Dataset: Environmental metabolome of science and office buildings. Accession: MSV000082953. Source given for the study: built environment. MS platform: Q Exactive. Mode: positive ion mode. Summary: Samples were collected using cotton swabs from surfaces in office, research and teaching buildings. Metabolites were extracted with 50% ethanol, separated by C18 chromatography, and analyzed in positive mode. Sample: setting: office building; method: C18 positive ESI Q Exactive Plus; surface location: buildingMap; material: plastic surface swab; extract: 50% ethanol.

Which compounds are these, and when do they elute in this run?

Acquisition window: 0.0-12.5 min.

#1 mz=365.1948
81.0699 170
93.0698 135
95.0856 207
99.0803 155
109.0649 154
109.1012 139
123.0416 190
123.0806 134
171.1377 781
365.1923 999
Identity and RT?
Ion C18H30NaO6+, likely [M+Na]+ of C18H30O6; structure open. Elutes at 324 s.
Peak assignments: 365.1923 = C18H30NaO6+ precursor | 171.1377 = C10H19O2+ loss of C8H11NaO4 | 123.0806 = C8H11O+ | 123.0416 = C5H8NaO2+ | 109.1012 = C8H13+ | 109.0649 = C7H9O+ | 99.0803 = C6H11O+ | 95.0856 = C7H11+ | 93.0698 = C7H9+ | 81.0699 = C6H9+

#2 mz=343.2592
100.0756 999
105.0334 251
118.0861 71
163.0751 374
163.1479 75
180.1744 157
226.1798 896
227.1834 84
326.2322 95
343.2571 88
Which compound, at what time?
Ion C18H35N2O4+, likely [M+H]+ of C18H34N2O4; structure open. Elutes at 298 s.
Peak assignments: 343.2571 = C18H35N2O4+ precursor | 326.2322 = C18H32NO4+ loss of NH3 | 226.1798 = C13H24NO2+ loss of C5H11NO2 | 180.1744 = C12H22N+ loss of C6H13NO4 | 163.1479 = C12H19+ loss of C6H16N2O4 | 163.0751 = C10H11O2+ loss of C8H24N2O2 | 118.0861 = C5H12NO2+ | 105.0334 = C7H5O+ | 100.0756 = C5H10NO+

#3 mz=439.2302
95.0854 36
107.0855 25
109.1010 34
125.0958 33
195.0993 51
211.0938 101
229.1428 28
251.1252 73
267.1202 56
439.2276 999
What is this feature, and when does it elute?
Ion C21H36NaO8+, likely [M+Na]+ of C21H36O8; structure open. Elutes at 305 s.
Peak assignments: 439.2276 = C21H36NaO8+ precursor | 267.1202 = C12H20NaO5+ loss of C9H16O3 | 251.1252 = C12H20NaO4+ loss of C9H16O4 | 229.1428 = C12H21O4+ | 211.0938 = C9H16NaO4+ | 195.0993 = C9H16NaO3+ | 125.0958 = C8H13O+ | 109.1010 = C8H13+ | 107.0855 = C8H11+ | 95.0854 = C7H11+

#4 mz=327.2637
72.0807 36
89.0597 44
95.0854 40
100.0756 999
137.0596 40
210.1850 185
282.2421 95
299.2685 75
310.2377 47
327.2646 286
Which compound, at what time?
Ion formula C18H35N2O3+; adduct and structure open. Elutes at 314 s.
Peak assignments: 327.2646 = C18H35N2O3+ precursor | 310.2377 = C18H32NO3+ loss of NH3 | 299.2685 = C17H35N2O2+ loss of CO | 282.2421 = C17H32NO2+ loss of CH3NO | 210.1850 = C13H24NO+ loss of C5H11NO2 | 137.0596 = C8H9O2+ loss of C10H26N2O | 100.0756 = C5H10NO+ | 95.0854 = C7H11+

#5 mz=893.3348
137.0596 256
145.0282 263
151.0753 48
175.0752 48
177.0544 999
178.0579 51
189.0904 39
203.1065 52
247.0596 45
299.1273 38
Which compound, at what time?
Ion formula C50H53O15+; adduct and structure open. Elutes at 331 s.
Peak assignments: 247.0596 = C13H11O5+ | 203.1065 = C13H15O2+ | 177.0544 = C10H9O3+ | 175.0752 = C11H11O2+ | 151.0753 = C9H11O2+ | 145.0282 = C9H5O2+ | 137.0596 = C8H9O2+

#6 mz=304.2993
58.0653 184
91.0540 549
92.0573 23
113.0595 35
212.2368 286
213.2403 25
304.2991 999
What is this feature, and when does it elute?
Ion formula C21H38N+; adduct and structure open. Likely class: Benzene and substituted derivatives. Elutes at 378 s.
Peak assignments: 304.2991 = C21H38N+ precursor | 212.2368 = C14H30N+ loss of C7H8 | 91.0540 = C7H7+ | 58.0653 = C3H8N+

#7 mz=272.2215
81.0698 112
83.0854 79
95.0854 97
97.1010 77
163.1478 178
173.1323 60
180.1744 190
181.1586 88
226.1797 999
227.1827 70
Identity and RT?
Ion formula C15H30NO3+; adduct and structure open. Elutes at 342 s.
Peak assignments: 226.1797 = C13H24NO2+ loss of C2H6O | 181.1586 = C12H21O+ loss of C3H9NO2 | 180.1744 = C12H22N+ loss of C3H8O3 | 173.1323 = C13H17+ loss of C2H13NO3 | 163.1478 = C12H19+ loss of C3H11NO3 | 97.1010 = C7H13+ loss of C8H17NO3 | 95.0854 = C7H11+ loss of C8H19NO3 | 83.0854 = C6H11+ loss of C9H19NO3 | 81.0698 = C6H9+ loss of C9H21NO3

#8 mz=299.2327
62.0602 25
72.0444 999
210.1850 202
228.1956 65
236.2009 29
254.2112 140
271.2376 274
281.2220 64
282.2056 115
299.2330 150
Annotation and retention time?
Tentative composition C16H31N2O3+. Elutes at 282 s.
Peak assignments: 299.2330 = C16H31N2O3+ precursor | 282.2056 = C16H28NO3+ loss of NH3 | 281.2220 = C16H29N2O2+ loss of H2O | 271.2376 = C15H31N2O2+ loss of CO | 254.2112 = C15H28NO2+ loss of CH3NO | 228.1956 = C13H26NO2+ loss of C3H5NO | 210.1850 = C13H24NO+ loss of C3H7NO2 | 72.0444 = C3H6NO+

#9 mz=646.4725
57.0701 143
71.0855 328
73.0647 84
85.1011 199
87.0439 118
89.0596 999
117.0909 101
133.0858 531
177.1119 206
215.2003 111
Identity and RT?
Ion formula C31H68NO12+; adduct and structure open. Likely class: Organooxygen compounds. Elutes at 370 s.
Peak assignments: 215.2003 = C13H27O2+ | 177.1119 = C8H17O4+ | 133.0858 = C6H13O3+ | 117.0909 = C6H13O2+ | 89.0596 = C4H9O2+ | 87.0439 = C4H7O2+ | 85.1011 = C6H13+ | 73.0647 = C4H9O+ | 71.0855 = C5H11+ | 57.0701 = C4H9+

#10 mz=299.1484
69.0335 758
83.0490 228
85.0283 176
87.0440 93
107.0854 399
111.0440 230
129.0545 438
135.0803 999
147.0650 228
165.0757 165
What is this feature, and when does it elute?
Ion C15H23O6+, likely [M+H]+ of C15H22O6; structure open. Elutes at 344 s.
Chance of each structure for C15H22O6 [M+H]+: 0.14 Cc1ccc(C2OCC(O)C(C(O)C(O)CO)O2)cc1C | 0.11 Cc1ccc(C2OC(CO)C(O)C(C(O)CO)O2)cc1C | 0.05 Cc1ccc(C2OCC(O)C(C(O)C(O)CO)O2)c(C)c1 | 0.70 not listed
Peak assignments: 165.0757 = C6H13O5+ loss of C9H10O | 147.0650 = C6H11O4+ loss of C9H12O2 | 135.0803 = C9H11O+ loss of C6H12O5 | 129.0545 = C6H9O3+ loss of C9H14O3 | 111.0440 = C6H7O2+ loss of C9H16O4 | 107.0854 = C8H11+ loss of C7H12O6 | 87.0440 = C4H7O2+ | 85.0283 = C4H5O2+ | 83.0490 = C5H7O+ | 69.0335 = C4H5O+

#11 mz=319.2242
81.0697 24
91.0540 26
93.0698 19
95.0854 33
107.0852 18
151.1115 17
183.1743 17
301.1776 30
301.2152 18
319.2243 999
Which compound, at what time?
Ion formula C18H32NaO3+; adduct and structure open. Another ion of the same compound would help confirm this. Elutes at 323 s.
Peak assignments: 319.2243 = C18H32NaO3+ precursor | 183.1743 = C12H23O+ loss of C6H9NaO2 | 151.1115 = C10H15O+ loss of C8H17NaO2 | 107.0852 = C8H11+ | 95.0854 = C7H11+ | 93.0698 = C7H9+ | 91.0540 = C7H7+ | 81.0697 = C6H9+

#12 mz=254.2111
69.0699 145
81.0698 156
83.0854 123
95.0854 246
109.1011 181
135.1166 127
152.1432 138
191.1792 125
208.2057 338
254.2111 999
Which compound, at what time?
Ion formula C15H28NO2+; adduct and structure open. Elutes at 313 s.
Peak assignments: 254.2111 = C15H28NO2+ precursor | 208.2057 = C14H26N+ loss of CH2O2 | 191.1792 = C14H23+ loss of CH5NO2 | 152.1432 = C10H18N+ loss of C5H10O2 | 135.1166 = C10H15+ loss of C5H13NO2 | 109.1011 = C8H13+ loss of C7H15NO2 | 95.0854 = C7H11+ loss of C8H17NO2 | 83.0854 = C6H11+ loss of C9H17NO2 | 81.0698 = C6H9+ loss of C9H19NO2 | 69.0699 = C5H9+ loss of C10H19NO2

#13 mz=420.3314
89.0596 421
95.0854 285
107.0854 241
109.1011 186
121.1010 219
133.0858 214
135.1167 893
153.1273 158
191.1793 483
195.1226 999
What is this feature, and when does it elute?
Ion C22H46NO6+, likely [M+NH4]+ of C22H42O6; structure open. Elutes at 348 s.
Peak assignments: 195.1226 = C8H19O5+ | 191.1793 = C14H23+ | 153.1273 = C10H17O+ | 135.1167 = C10H15+ | 121.1010 = C9H13+ | 109.1011 = C8H13+ | 107.0854 = C8H11+ | 95.0854 = C7H11+

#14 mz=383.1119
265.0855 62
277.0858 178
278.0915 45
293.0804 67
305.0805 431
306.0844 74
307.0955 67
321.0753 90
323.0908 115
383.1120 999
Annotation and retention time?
Ion formula C21H19O7+; adduct and structure open. Elutes at 283 s.
Peak assignments: 383.1120 = C21H19O7+ precursor | 323.0908 = C19H15O5+ loss of C2H4O2 | 321.0753 = C19H13O5+ loss of C2H6O2 | 307.0955 = C19H15O4+ loss of C2H4O3 | 305.0805 = C19H13O4+ loss of C2H6O3 | 293.0804 = C18H13O4+ loss of C3H6O3 | 277.0858 = C18H13O3+ loss of C3H6O4 | 265.0855 = C17H13O3+ loss of C4H6O4

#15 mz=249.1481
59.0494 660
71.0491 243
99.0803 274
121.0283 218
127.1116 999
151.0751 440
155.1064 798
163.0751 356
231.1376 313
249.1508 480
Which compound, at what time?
Ion formula C15H21O3+; adduct and structure open. Elutes at 291 s.
Peak assignments: 249.1508 = C15H21O3+ precursor | 231.1376 = C15H19O2+ loss of H2O | 163.0751 = C10H11O2+ loss of C5H10O | 155.1064 = C9H15O2+ loss of C6H6O | 151.0751 = C9H11O2+ loss of C6H10O | 127.1116 = C8H15O+ loss of C7H6O2 | 121.0283 = C7H5O2+ loss of C8H16O | 99.0803 = C6H11O+ loss of C9H10O2 | 71.0491 = C4H7O+ loss of C11H14O2 | 59.0494 = C3H7O+ loss of C12H14O2

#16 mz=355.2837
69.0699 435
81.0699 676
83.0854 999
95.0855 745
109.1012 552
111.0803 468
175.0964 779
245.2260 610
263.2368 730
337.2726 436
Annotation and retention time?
Ion C21H39O4+, likely [M+H]+ of C21H38O4; structure open. Likely class: Fatty Acyls. Elutes at 370 s.
Peak assignments: 337.2726 = C21H37O3+ loss of H2O | 263.2368 = C18H31O+ loss of C3H8O3 | 245.2260 = C18H29+ loss of C3H10O4 | 175.0964 = C8H15O4+ loss of C13H24 | 111.0803 = C7H11O+ | 109.1012 = C8H13+ | 95.0855 = C7H11+ | 83.0854 = C6H11+ | 81.0699 = C6H9+ | 69.0699 = C5H9+

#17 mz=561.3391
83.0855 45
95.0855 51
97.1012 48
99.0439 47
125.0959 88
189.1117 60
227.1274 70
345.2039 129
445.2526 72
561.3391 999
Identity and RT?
Ion C30H50NaO8+, likely [M+Na]+ of C30H50O8; structure open. Elutes at 356 s.
Peak assignments: 561.3391 = C30H50NaO8+ precursor | 345.2039 = C19H30NaO4+ | 227.1274 = C12H19O4+ | 189.1117 = C9H17O4+ | 125.0959 = C8H13O+ | 99.0439 = C5H7O2+ | 97.1012 = C7H13+ | 95.0855 = C7H11+ | 83.0855 = C6H11+

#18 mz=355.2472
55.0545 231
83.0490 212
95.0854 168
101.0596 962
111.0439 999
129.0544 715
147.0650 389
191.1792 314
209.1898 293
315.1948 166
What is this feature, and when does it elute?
Ion formula C20H35O5+; adduct and structure open. Elutes at 378 s.
Peak assignments: 209.1898 = C14H25O+ loss of C6H10O4 | 191.1792 = C14H23+ loss of C6H12O5 | 147.0650 = C6H11O4+ | 129.0544 = C6H9O3+ | 111.0439 = C6H7O2+ | 101.0596 = C5H9O2+ | 95.0854 = C7H11+ | 83.0490 = C5H7O+ | 55.0545 = C4H7+
